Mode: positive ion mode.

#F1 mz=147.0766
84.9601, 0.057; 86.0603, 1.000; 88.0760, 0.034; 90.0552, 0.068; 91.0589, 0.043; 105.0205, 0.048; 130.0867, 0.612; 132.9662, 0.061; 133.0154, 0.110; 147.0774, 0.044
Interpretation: Likely formula C5H10N2O3 ([M+H]+, ion C5H11N2O3+). Eluted at 197 s.
Annotated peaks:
  147.0774 = C5H11N2O3+ (precursor)
  90.0552 = C3H8NO2+ (loss of C2H3NO)
  86.0603 = C4H8NO+ (loss of CH3NO2)

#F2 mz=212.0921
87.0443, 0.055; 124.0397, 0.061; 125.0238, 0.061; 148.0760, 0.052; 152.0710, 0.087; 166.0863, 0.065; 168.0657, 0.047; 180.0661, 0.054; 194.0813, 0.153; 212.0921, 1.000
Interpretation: Likely formula C10H13NO4 ([M+H]+, ion C10H14NO4+). Eluted at 198 s.
Annotated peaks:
  212.0921 = C10H14NO4+ (precursor)
  194.0813 = C10H12NO3+ (loss of H2O)
  180.0661 = C9H10NO3+ (loss of CH4O)
  168.0657 = C8H10NO3+ (loss of C2H4O)
  166.0863 = C9H12NO2+ (loss of CH2O2)
  152.0710 = C8H10NO2+ (loss of C2H4O2)
  148.0760 = C9H10NO+ (loss of CH2O2 + H2O)
  125.0238 = C6H5O3+ (loss of C4H9NO)
  124.0397 = C6H6NO2+ (loss of C4H8O2)
  87.0443 = C4H7O2+

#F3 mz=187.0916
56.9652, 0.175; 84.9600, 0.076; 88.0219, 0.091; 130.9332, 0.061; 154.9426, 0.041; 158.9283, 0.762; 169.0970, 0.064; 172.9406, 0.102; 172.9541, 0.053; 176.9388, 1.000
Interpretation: Not annotated. Eluted at 200 s.

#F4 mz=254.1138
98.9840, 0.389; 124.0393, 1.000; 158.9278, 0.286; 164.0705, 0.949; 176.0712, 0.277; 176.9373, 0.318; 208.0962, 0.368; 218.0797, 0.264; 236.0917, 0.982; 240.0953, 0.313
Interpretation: Unknown. Eluted at 205 s.

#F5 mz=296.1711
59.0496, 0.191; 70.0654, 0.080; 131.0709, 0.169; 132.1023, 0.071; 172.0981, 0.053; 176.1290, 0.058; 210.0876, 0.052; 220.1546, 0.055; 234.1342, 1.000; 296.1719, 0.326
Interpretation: The ion is C12H26NO7+. Class: Carboxylic acids and derivatives. Eluted at 250 s.
Annotated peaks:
  296.1719 = C12H26NO7+ (precursor)
  234.1342 = C10H20NO5+ (loss of C2H6O2)
  220.1546 = C10H22NO4+ (loss of C2H4O3)
  176.1290 = C8H18NO3+
  132.1023 = C6H14NO2+
  131.0709 = C6H11O3+
  70.0654 = C4H8N+
  59.0496 = C3H7O+

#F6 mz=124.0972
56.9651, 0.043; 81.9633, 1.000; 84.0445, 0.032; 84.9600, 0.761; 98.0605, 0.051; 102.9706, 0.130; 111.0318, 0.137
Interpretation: Not annotated. Eluted at 268 s.

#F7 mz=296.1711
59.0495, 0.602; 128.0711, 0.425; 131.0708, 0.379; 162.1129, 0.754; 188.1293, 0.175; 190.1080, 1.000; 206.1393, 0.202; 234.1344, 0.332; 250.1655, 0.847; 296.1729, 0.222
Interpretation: The ion is C12H26NO7+. Class: Carboxylic acids and derivatives. Eluted at 273 s.
Annotated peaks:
  296.1729 = C12H26NO7+ (precursor)
  250.1655 = C11H24NO5+ (loss of CH2O2)
  234.1344 = C10H20NO5+ (loss of C2H6O2)
  206.1393 = C9H20NO4+ (loss of C3H6O3)
  190.1080 = C8H16NO4+
  188.1293 = C9H18NO3+
  162.1129 = C7H16NO3+
  131.0708 = C6H11O3+
  128.0711 = C6H10NO2+
  59.0495 = C3H7O+

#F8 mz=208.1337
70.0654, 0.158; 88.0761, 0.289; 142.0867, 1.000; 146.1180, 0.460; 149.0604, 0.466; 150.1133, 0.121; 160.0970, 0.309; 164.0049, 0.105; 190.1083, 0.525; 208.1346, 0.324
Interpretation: The ion is C12H18NO2+. Eluted at 278 s.
Annotated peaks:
  208.1346 = C12H18NO2+ (precursor)
  149.0604 = C9H9O2+ (loss of C3H9N)
  142.0867 = C7H12NO2+ (loss of C5H6)
  88.0761 = C4H10NO+
  70.0654 = C4H8N+

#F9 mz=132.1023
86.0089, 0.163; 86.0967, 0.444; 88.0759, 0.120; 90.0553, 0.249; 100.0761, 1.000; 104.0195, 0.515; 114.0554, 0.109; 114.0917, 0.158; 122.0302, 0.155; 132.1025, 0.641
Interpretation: Likely formula C6H13NO2 ([M+H]+, ion C6H14NO2+). Eluted at 288 s.
Ranked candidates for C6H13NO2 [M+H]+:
  Leucine, CC(C)CC(N)C(=O)O, p=13%
  NAE 4:0, CCCC(=O)NCCO, p=5%
  N-(2-hydroxyethyl)-2-methylpropanamide, CC(C)C(=O)NCCO, p=3%
  something else, p=79%
Annotated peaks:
  132.1025 = C6H14NO2+ (precursor)
  114.0917 = C6H12NO+ (loss of H2O)
  100.0761 = C5H10NO+ (loss of CH4O)
  90.0553 = C3H8NO2+ (loss of C3H6)
  88.0759 = C4H10NO+ (loss of C2H4O)
  86.0967 = C5H12N+ (loss of CH2O2)

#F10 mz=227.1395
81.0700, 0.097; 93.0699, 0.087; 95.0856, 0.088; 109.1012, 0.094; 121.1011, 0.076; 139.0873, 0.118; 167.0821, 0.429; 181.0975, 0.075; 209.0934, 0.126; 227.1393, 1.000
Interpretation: The ion is C11H19N2O3+. Eluted at 301 s.
Ranked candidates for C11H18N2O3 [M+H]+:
  Amobarbital, CCC1(CCC(C)C)C(=O)N=C(O)NC1=O, p=27%
  something else, p=73%
Annotated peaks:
  227.1393 = C11H19N2O3+ (precursor)
  181.0975 = C9H13N2O2+ (loss of C2H6O)
  167.0821 = C8H11N2O2+ (loss of C3H8O)
  139.0873 = C7H11N2O+ (loss of C4H8O2)
  121.1011 = C9H13+
  109.1012 = C8H13+
  95.0856 = C7H11+
  93.0699 = C7H9+
  81.0700 = C6H9+

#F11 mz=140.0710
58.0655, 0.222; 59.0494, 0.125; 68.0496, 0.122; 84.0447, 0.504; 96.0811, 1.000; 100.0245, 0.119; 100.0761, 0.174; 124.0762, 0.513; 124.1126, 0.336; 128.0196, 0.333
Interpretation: The ion is C7H10NO2+. Eluted at 315 s.
Ranked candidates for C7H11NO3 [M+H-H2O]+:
  Ethadione, CCN1C(=O)OC(C)(C)C1=O, p=13%
  something else, p=87%
Annotated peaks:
  96.0811 = C6H10N+ (loss of CO2)
  84.0447 = C4H6NO+ (loss of C3H4O)
  68.0496 = C4H6N+ (loss of C3H4O2)
  59.0494 = C3H7O+ (loss of C4H3NO)
  58.0655 = C3H8N+ (loss of C4H2O2)

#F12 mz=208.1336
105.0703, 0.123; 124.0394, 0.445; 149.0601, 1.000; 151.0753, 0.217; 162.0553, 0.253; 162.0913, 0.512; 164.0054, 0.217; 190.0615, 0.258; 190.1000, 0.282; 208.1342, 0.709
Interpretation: The ion is C12H18NO2+. Eluted at 340 s.
Annotated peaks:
  208.1342 = C12H18NO2+ (precursor)
  190.1000 = C12H14O2+•
  162.0913 = C10H12NO+ (loss of C2H6O)
  151.0753 = C9H11O2+ (loss of C3H7N)
  149.0601 = C9H9O2+ (loss of C3H9N)
  124.0394 = C6H6NO2+ (loss of C6H12)
  105.0703 = C8H9+

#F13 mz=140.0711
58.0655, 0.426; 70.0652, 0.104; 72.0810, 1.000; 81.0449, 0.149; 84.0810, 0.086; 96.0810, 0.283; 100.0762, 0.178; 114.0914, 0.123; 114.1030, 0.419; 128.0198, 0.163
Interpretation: The ion is C7H10NO2+. Eluted at 349 s.
Annotated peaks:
  96.0810 = C6H10N+ (loss of CO2)
  84.0810 = C5H10N+ (loss of C2O2)
  70.0652 = C4H8N+ (loss of C3H2O2)
  58.0655 = C3H8N+ (loss of C4H2O2)

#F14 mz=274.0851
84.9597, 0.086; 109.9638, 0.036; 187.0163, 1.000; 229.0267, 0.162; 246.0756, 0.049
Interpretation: No annotation. Eluted at 355 s.

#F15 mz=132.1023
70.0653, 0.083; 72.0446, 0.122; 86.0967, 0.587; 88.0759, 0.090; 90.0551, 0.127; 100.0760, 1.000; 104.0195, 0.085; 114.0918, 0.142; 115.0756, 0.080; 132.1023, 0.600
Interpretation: Likely formula C6H13NO2 ([M+H]+, ion C6H14NO2+). Eluted at 358 s.
Ranked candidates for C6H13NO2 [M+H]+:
  Leucine, CC(C)CC(N)C(=O)O, p=13%
  NAE 4:0, CCCC(=O)NCCO, p=5%
  N-(2-hydroxyethyl)-2-methylpropanamide, CC(C)C(=O)NCCO, p=3%
  something else, p=79%
Annotated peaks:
  132.1023 = C6H14NO2+ (precursor)
  115.0756 = C6H11O2+ (loss of NH3)
  114.0918 = C6H12NO+ (loss of H2O)
  100.0760 = C5H10NO+ (loss of CH4O)
  90.0551 = C3H8NO2+ (loss of C3H6)
  88.0759 = C4H10NO+ (loss of C2H4O)
  86.0967 = C5H12N+ (loss of CH2O2)
  72.0446 = C3H6NO+ (loss of C3H8O)
  70.0653 = C4H8N+ (loss of C2H6O2)

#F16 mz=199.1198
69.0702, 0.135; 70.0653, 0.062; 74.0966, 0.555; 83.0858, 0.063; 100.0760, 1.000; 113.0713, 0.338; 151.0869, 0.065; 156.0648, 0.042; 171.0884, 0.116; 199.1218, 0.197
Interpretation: The ion is C8H15N4O2+. Eluted at 365 s.
Annotated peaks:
  199.1218 = C8H15N4O2+ (precursor)
  171.0884 = C6H11N4O2+ (loss of C2H4)
  113.0713 = C5H9N2O+ (loss of C3H6N2O)
  100.0760 = C5H10NO+ (loss of C3H5N3O)
  83.0858 = C6H11+
  74.0966 = C4H12N+
  70.0653 = C4H8N+
  69.0702 = C5H9+

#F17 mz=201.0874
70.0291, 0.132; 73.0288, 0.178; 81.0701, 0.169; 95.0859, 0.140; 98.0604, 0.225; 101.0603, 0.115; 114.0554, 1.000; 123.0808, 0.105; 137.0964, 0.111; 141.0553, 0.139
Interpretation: The ion is C8H13N2O4+. Eluted at 413 s.
Annotated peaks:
  141.0553 = C7H9O3+ (loss of CH4N2O)
  114.0554 = C5H8NO2+ (loss of C3H5NO2)
  101.0603 = C5H9O2+
  98.0604 = C5H8NO+
  95.0859 = C7H11+
  81.0701 = C6H9+
  73.0288 = C3H5O2+
  70.0291 = C3H4NO+

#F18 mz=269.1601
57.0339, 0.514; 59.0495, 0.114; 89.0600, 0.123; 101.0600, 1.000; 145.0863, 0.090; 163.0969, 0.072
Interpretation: Likely formula C11H24O7 ([M+H]+, ion C11H25O7+). Eluted at 441 s.
Ranked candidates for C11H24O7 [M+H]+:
  1,3-bis[2-(2-hydroxyethoxy)ethoxy]propan-2-ol, OCCOCCOCC(O)COCCOCCO, p=21%
  2-[2-[2,3-bis(2-hydroxyethoxy)propoxy]ethoxy]ethanol, OCCOCCOCC(COCCO)OCCO, p=9%
  2-[2-[1,3-bis(2-hydroxyethoxy)propan-2-yloxy]ethoxy]ethanol, OCCOCCOC(COCCO)COCCO, p=7%
  OCCOCCOCC(CO)OCCOCCO (in silico), p=3%
  something else, p=60%
Annotated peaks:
  163.0969 = C7H15O4+
  145.0863 = C7H13O3+
  101.0600 = C5H9O2+
  89.0600 = C4H9O2+
  59.0495 = C3H7O+
  57.0339 = C3H5O+

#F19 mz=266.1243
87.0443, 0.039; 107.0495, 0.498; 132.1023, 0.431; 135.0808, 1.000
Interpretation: Level 4: C10H20NO7+. Eluted at 471 s.
Annotated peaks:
  135.0808 = C9H11O+
  132.1023 = C6H14NO2+
  107.0495 = C7H7O+

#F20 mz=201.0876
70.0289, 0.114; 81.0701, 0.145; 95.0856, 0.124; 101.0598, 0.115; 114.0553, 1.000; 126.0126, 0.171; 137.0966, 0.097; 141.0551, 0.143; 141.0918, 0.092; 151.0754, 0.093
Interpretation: The ion is C8H13N2O4+. Eluted at 472 s.
Annotated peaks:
  141.0551 = C7H9O3+ (loss of CH4N2O)
  114.0553 = C5H8NO2+ (loss of C3H5NO2)
  101.0598 = C5H9O2+
  95.0856 = C7H11+
  81.0701 = C6H9+
  70.0289 = C3H4NO+

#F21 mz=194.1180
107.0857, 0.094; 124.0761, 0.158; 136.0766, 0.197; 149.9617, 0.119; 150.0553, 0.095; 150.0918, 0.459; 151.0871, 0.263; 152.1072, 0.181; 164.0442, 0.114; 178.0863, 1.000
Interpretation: The ion is C11H16NO2+. Eluted at 492 s.
Annotated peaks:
  178.0863 = C10H12NO2+ (loss of CH4)
  152.1072 = C9H14NO+ (loss of C2H2O)
  150.0918 = C9H12NO+ (loss of C2H4O)
  150.0553 = C8H8NO2+ (loss of C3H8)
  136.0766 = C8H10NO+ (loss of C3H6O)
  124.0761 = C7H10NO+ (loss of C4H6O)
  107.0857 = C8H11+ (loss of C3H5NO2)

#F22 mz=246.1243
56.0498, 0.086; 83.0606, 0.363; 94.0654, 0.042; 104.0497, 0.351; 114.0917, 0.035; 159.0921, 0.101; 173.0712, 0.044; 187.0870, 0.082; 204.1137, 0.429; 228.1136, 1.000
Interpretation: 4-Acetamidoantipyrine, C13H15N3O2, [M+H]+, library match (level 2). SMILES CC(=O)Nc1c(C)n(C)n(-c2ccccc2)c1=O. (Organoheterocyclic compounds > Azoles). Eluted at 545 s.
Annotated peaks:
  228.1136 = C13H14N3O+ (loss of H2O)
  204.1137 = C11H14N3O+ (loss of C2H2O)
  187.0870 = C11H11N2O+ (piece *c1c(C)n(C)n(-c2ccccc2)c1=O)
  173.0712 = C10H9N2O+ (loss of C3H7NO)
  159.0921 = C10H11N2+ (loss of C3H5NO2)
  104.0497 = C7H6N+
  94.0654 = C6H8N+
  83.0606 = C4H7N2+
  56.0498 = C3H6N+

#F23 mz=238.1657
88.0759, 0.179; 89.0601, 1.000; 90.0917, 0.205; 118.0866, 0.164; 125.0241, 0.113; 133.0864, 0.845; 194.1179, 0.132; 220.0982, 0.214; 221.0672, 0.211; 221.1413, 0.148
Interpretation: The ion is C10H24NO5+. Class: Organooxygen compounds. Eluted at 555 s.
Annotated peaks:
  133.0864 = C6H13O3+
  89.0601 = C4H9O2+

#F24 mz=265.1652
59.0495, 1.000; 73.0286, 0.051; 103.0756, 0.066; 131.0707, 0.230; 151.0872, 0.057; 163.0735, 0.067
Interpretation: Likely formula C12H24O6 ([M+H]+, ion C12H25O6+). Eluted at 557 s.
Annotated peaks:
  131.0707 = C6H11O3+
  103.0756 = C5H11O2+
  73.0286 = C3H5O2+
  59.0495 = C3H7O+

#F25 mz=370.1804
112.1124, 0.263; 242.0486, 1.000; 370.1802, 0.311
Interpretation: [M+H]+ of Amisulpride (C17H27N3O4S); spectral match. CCN1CCCC1CNC(=O)c1cc(S(=O)(=O)CC)c(N)cc1OC. Class: Benzenoids / Benzene and substituted derivatives. Eluted at 563 s.
Annotated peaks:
  370.1802 = C17H28N3O4S+ (precursor)
  242.0486 = C10H12NO4S+ (piece *C(=O)c1cc(S(=O)(=O)CC)c(N)cc1OC)
  112.1124 = C7H14N+ (piece *CC1CCCN1CC)

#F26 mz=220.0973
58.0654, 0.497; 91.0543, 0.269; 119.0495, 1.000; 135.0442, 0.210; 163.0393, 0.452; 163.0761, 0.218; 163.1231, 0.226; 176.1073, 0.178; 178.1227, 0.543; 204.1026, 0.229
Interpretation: The ion is C12H14NO3+. Eluted at 564 s.
Annotated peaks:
  176.1073 = C11H14NO+ (loss of CO2)
  163.0761 = C10H11O2+ (loss of C2H3NO)
  163.0393 = C9H7O3+ (loss of C3H7N)
  135.0442 = C8H7O2+ (loss of C4H7NO)
  119.0495 = C8H7O+
  91.0543 = C7H7+
  58.0654 = C3H8N+

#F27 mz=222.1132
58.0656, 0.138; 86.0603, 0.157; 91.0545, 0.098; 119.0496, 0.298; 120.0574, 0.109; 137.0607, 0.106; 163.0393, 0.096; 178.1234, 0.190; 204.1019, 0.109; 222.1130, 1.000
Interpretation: The ion is C12H16NO3+. Eluted at 567 s.
Annotated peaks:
  222.1130 = C12H16NO3+ (precursor)
  204.1019 = C12H14NO2+ (loss of H2O)
  178.1234 = C11H16NO+ (loss of CO2)
  163.0393 = C9H7O3+ (loss of C3H9N)
  137.0607 = C8H9O2+ (loss of C4H7NO)
  120.0574 = C8H8O+•
  119.0496 = C8H7O+
  91.0545 = C7H7+
  86.0603 = C4H8NO+
  58.0656 = C3H8N+

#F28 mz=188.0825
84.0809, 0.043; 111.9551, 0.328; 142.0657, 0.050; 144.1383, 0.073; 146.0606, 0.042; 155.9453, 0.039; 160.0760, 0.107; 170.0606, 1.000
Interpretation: Not annotated. Eluted at 593 s.

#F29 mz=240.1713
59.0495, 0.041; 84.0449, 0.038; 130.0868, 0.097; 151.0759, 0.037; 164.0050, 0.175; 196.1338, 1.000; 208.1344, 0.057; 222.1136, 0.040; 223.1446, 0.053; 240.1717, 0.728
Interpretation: The ion is C12H22N3O2+. Eluted at 607 s.
Annotated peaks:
  240.1717 = C12H22N3O2+ (precursor)
  223.1446 = C12H19N2O2+ (loss of NH3)
  196.1338 = C11H18NO2+ (loss of CH4N2)
  130.0868 = C6H12NO2+
  59.0495 = C3H7O+

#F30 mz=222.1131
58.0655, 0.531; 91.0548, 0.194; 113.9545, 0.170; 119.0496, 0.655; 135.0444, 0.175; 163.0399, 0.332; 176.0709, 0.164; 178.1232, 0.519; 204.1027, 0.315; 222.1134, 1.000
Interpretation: The ion is C12H16NO3+. Eluted at 608 s.
Annotated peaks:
  222.1134 = C12H16NO3+ (precursor)
  204.1027 = C12H14NO2+ (loss of H2O)
  178.1232 = C11H16NO+ (loss of CO2)
  176.0709 = C10H10NO2+ (loss of C2H6O)
  163.0399 = C9H7O3+ (loss of C3H9N)
  135.0444 = C8H7O2+ (loss of C4H9NO)
  119.0496 = C8H7O+
  91.0548 = C7H7+
  58.0655 = C3H8N+

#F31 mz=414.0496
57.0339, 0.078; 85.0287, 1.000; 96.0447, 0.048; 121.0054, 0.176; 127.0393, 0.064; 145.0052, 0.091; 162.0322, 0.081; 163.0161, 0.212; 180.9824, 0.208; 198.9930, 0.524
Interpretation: Formula C12H19Cl3O8, ion [M+NH4]+. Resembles Sucralose (C1(Cl)C(CO)OC(OC2(CCl)OC(CCl)C(O)C2O)C(O)C1O) but not peak for peak; possibly an isomer. (Organic oxygen compounds / Organooxygen compounds). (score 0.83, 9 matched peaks). Eluted at 616 s.
Annotated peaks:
  198.9930 = C6H9Cl2O3+
  180.9824 = C6H7Cl2O2+
  163.0161 = C6H8ClO3+
  162.0322 = C6H9ClNO2+
  145.0052 = C6H6ClO2+
  127.0393 = C6H7O3+
  121.0054 = C4H6ClO2+
  85.0287 = C4H5O2+

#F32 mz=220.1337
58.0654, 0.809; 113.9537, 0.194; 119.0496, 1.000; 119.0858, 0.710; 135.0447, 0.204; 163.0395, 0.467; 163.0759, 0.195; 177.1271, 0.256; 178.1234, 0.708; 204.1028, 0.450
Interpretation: The ion is C13H18NO2+. Eluted at 619 s.
Annotated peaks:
  204.1028 = C12H14NO2+ (loss of CH4)
  178.1234 = C11H16NO+ (loss of C2H2O)
  177.1271 = C12H17O+ (loss of HNCO)
  163.0759 = C10H11O2+ (loss of C3H7N)
  135.0447 = C8H7O2+ (loss of C5H11N)
  119.0858 = C9H11+
  119.0496 = C8H7O+
  58.0654 = C3H8N+

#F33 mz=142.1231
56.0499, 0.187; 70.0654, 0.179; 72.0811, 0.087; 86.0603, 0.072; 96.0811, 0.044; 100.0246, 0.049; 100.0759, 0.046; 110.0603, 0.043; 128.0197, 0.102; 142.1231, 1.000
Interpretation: The ion is C8H16NO+. Eluted at 651 s.
Annotated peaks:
  142.1231 = C8H16NO+ (precursor)
  100.0759 = C5H10NO+ (loss of C3H6)
  96.0811 = C6H10N+ (loss of C2H6O)
  86.0603 = C4H8NO+ (loss of C4H8)
  72.0811 = C4H10N+ (loss of C4H6O)
  70.0654 = C4H8N+ (loss of C4H8O)
  56.0499 = C3H6N+ (loss of C5H10O)

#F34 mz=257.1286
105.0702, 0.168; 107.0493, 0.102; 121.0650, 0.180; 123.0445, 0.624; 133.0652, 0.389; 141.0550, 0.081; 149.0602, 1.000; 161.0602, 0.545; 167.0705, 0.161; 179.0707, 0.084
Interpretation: The ion is C15H17N2O2+. Eluted at 660 s.
Annotated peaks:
  161.0602 = C10H9O2+ (loss of C5H8N2)
  149.0602 = C9H9O2+
  133.0652 = C9H9O+
  123.0445 = C7H7O2+
  121.0650 = C8H9O+
  107.0493 = C7H7O+
  105.0702 = C8H9+

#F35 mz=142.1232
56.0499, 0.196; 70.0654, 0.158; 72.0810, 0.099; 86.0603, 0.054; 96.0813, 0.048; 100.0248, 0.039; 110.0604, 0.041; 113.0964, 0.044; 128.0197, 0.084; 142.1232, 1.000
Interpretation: The ion is C8H16NO+. Eluted at 672 s.
Annotated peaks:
  142.1232 = C8H16NO+ (precursor)
  113.0964 = C7H13O+ (loss of CH3N)
  96.0813 = C6H10N+ (loss of C2H6O)
  86.0603 = C4H8NO+ (loss of C4H8)
  72.0810 = C4H10N+ (loss of C4H6O)
  70.0654 = C4H8N+ (loss of C4H8O)
  56.0499 = C3H6N+ (loss of C5H10O)

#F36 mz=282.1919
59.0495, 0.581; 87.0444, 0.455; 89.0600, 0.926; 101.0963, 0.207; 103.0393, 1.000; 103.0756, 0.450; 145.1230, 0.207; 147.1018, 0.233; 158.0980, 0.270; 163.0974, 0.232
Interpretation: Likely formula C12H24O6 ([M+NH4]+, ion C12H28NO6+). Class: Carboxylic acids and derivatives. Eluted at 674 s.
Ranked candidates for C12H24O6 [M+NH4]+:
  2-[2-[2-(2-butoxyethoxy)ethoxy]ethoxy]acetic acid, CCCCOCCOCCOCCOCC(=O)O, p=10%
  something else, p=90%
Annotated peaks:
  163.0974 = C7H15O4+
  147.1018 = C7H15O3+
  145.1230 = C8H17O2+
  103.0756 = C5H11O2+
  103.0393 = C4H7O3+
  101.0963 = C6H13O+
  89.0600 = C4H9O2+
  87.0444 = C4H7O2+
  59.0495 = C3H7O+

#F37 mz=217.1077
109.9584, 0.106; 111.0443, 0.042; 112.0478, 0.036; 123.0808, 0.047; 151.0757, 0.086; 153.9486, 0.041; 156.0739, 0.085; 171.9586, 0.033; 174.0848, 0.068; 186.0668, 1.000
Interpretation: Unassigned. Eluted at 691 s.

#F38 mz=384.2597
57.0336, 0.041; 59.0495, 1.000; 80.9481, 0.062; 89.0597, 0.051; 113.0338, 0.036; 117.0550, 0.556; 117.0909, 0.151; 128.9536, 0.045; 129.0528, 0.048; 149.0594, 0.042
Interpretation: Likely formula C17H34O8 ([M+NH4]+, ion C17H38NO8+). Eluted at 692 s.
Annotated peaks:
  149.0594 = C9H9O2+
  117.0909 = C6H13O2+
  117.0550 = C5H9O3+
  89.0597 = C4H9O2+
  59.0495 = C3H7O+
  57.0336 = C3H5O+

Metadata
Mass spectrometer: Q Exactive
Study design: Swiss wastewater treatment plant effluent samples were measured by LC-HRMS/MS for retrospective non-target analysis in regulatory water monitoring. Samples come from many plants collected in two different weeks.
Preparation in this study: Wastewater effluent samples, LC-HRMS/MS on Q Exactive, positive ionisation mode.
Sample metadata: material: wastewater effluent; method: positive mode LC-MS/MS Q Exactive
Data set: Retrospective Non-target Analysis to Support Regulatory Water Monitoring of Swiss Wastewater
